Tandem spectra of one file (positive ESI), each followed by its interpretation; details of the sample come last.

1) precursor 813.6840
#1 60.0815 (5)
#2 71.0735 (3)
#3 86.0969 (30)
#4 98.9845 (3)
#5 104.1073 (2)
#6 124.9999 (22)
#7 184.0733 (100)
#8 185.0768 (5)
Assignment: Fragments: 184.0733 C5H15NO4P+, 124.9999 C2H6O4P+, 86.0969 C5H12N+, 60.0815 C3H10N+. sphingomyelin; SM 42:2;O2; C47H93N2O6P; [M+H]+. tR 3.4 min.

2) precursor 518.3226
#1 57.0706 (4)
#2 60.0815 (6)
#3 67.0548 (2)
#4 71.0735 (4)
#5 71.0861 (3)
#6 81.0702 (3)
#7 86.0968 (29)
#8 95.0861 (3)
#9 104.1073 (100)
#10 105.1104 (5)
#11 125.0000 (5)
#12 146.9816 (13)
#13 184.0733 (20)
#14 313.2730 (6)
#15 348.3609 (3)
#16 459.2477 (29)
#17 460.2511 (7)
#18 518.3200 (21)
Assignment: The precursor loses C3H9N (trimethylamine) to 459.2477. Marker ions: 104.1073 choline, 60.0815 protonated trimethylamine. LPC 16:0, C24H50NO7P, [M+Na]+ (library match). Class: lysophosphatidylcholine. tR 3.4 min.

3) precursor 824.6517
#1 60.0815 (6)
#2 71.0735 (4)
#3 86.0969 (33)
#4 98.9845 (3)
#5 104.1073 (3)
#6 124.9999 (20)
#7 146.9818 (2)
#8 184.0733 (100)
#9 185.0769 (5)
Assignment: Assigned ions: 184.0733 C5H15NO4P+, 124.9999 C2H6O4P+, 86.0969 C5H12N+, 60.0815 C3H10N+. Likely formula C48H90NO7P ([M+H]+, ion C48H91NO7P+). Class: Glycerophospholipids. (p = 0.95). tR 3.4 min.

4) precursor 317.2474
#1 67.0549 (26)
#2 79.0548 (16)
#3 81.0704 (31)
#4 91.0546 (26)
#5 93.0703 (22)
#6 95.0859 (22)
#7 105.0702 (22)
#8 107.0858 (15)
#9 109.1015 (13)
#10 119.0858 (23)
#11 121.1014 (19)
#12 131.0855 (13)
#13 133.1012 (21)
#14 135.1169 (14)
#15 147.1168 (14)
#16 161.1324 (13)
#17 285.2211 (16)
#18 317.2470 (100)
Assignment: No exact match. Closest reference: FA 20:4;O ([M+H-H2O]+ 303.2319), shifted by +14.0157 (+CH2). That gives C21H33O2+. Most simply one more CH2 (methylated form or homolog), position undetermined. The scaffold is a hypothesis. tR 3.4 min.

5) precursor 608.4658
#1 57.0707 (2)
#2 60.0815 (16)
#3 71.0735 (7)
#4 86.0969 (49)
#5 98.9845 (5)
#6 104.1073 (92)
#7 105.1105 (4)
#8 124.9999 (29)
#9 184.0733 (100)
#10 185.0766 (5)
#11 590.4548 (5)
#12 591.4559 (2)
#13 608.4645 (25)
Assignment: Fragments: 184.0733 C5H15NO4P+, 104.1073 C5H14NO+, 86.0969 C5H12N+. Fragments are those of a lysophosphatidylcholine. Mass fits LPC 24:0, C32H66NO7P, as [M+H]+. tR 3.5 min.

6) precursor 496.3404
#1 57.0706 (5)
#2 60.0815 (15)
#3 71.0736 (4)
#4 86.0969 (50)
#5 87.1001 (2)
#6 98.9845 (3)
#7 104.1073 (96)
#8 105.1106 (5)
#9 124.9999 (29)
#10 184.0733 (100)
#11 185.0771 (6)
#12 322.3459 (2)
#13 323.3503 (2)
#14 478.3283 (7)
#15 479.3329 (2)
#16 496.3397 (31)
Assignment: Assigned ions: 184.0733 C5H15NO4P+, 104.1073 C5H14NO+. lysophosphatidylcholine; LPC 16:0; C24H50NO7P; [M+H]+. tR 3.4 min.

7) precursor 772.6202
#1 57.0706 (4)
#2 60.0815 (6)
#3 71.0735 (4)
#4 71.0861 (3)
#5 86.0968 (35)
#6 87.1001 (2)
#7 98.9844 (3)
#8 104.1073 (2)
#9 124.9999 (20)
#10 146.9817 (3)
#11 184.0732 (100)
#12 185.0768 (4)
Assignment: Fragments: 184.0732 C5H15NO4P+, 124.9999 C2H6O4P+, 86.0968 C5H12N+, 60.0815 C3H10N+, 57.0706 C4H9+. Lipid PC O-36:2 (C44H86NO7P, [M+H]+); chains and positions are not fixed. (p = 0.99). tR 3.4 min.

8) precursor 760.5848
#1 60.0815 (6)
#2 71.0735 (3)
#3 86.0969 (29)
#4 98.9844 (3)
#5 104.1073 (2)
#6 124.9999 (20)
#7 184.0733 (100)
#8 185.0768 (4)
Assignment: Fragment formulas: 184.0733 C5H15NO4P+, 124.9999 C2H6O4P+, 86.0969 C5H12N+. Lipid: PC 34:1 (C42H82NO8P, [M+H]+). Only the total of carbons and double bonds is known. tR 3.5 min.

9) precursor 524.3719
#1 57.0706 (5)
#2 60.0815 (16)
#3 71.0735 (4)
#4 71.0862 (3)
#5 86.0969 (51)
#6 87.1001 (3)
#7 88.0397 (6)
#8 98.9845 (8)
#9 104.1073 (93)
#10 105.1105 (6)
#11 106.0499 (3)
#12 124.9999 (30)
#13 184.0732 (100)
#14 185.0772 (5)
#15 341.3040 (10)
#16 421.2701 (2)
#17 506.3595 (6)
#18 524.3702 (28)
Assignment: Assigned ions: 184.0732 C5H15NO4P+, 104.1073 C5H14NO+, 86.0969 C5H12N+. Level 3: LPC 18:0 | C26H54NO7P | [M+H]+. tR 3.4 min.

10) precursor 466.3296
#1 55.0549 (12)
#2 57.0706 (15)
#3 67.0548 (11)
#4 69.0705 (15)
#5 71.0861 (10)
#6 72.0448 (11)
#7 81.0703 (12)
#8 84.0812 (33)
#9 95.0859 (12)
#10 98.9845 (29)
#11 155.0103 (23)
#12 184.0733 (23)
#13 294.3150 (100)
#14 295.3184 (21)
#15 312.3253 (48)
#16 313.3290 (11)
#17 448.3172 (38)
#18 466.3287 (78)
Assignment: Fragments: 312.3253 C20H42NO+, 294.3150 C20H40N+, 184.0733 C5H15NO4P+, 155.0103 C3H8O5P+, 98.9845 H4O4P+, 84.0812 C5H10N+. Likely formula C23H48NO6P ([M+H]+, ion C23H49NO6P+). Class: Glycerophospholipids. (p = 0.93). tR 3.4 min.

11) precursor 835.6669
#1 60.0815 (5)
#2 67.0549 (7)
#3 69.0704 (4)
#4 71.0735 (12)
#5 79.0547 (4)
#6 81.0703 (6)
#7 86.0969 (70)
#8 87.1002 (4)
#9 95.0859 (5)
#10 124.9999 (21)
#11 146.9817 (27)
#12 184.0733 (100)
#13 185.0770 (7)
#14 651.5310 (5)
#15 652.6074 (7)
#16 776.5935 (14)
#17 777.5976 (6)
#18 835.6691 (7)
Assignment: Peaks explained: 146.9817 C2H5NaO4P+, 86.0969 C5H12N+. Composition C47H93N2NaO6P+; not identified further. Class: Sphingolipids. (p = 0.92). tR 3.4 min.

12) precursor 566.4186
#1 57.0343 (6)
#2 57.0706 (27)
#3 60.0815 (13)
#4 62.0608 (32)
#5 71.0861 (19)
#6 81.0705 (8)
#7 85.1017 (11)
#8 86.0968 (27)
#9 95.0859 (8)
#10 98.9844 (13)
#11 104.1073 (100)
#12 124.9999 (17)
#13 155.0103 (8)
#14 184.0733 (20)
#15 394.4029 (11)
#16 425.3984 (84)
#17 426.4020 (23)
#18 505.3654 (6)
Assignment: Assigned ions: 425.3984 C27H53O3+, 104.1073 C5H14NO+, 62.0608 C2H8NO+. Composition C29H61NO7P+; not identified further. Class: Glycerophospholipids. (p = 0.99). tR 3.4 min.

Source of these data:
Source: Mus musculus
Acquired on: Q Exactive Plus
Study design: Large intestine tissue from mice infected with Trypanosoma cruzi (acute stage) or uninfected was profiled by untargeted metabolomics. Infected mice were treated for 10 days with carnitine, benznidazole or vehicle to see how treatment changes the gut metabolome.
Sample: intestine segment position: B; material: large intestine tissue; health: acute Chagas disease (T. cruzi infected); treatment: carnitine; time: 10 days of treatment
Title: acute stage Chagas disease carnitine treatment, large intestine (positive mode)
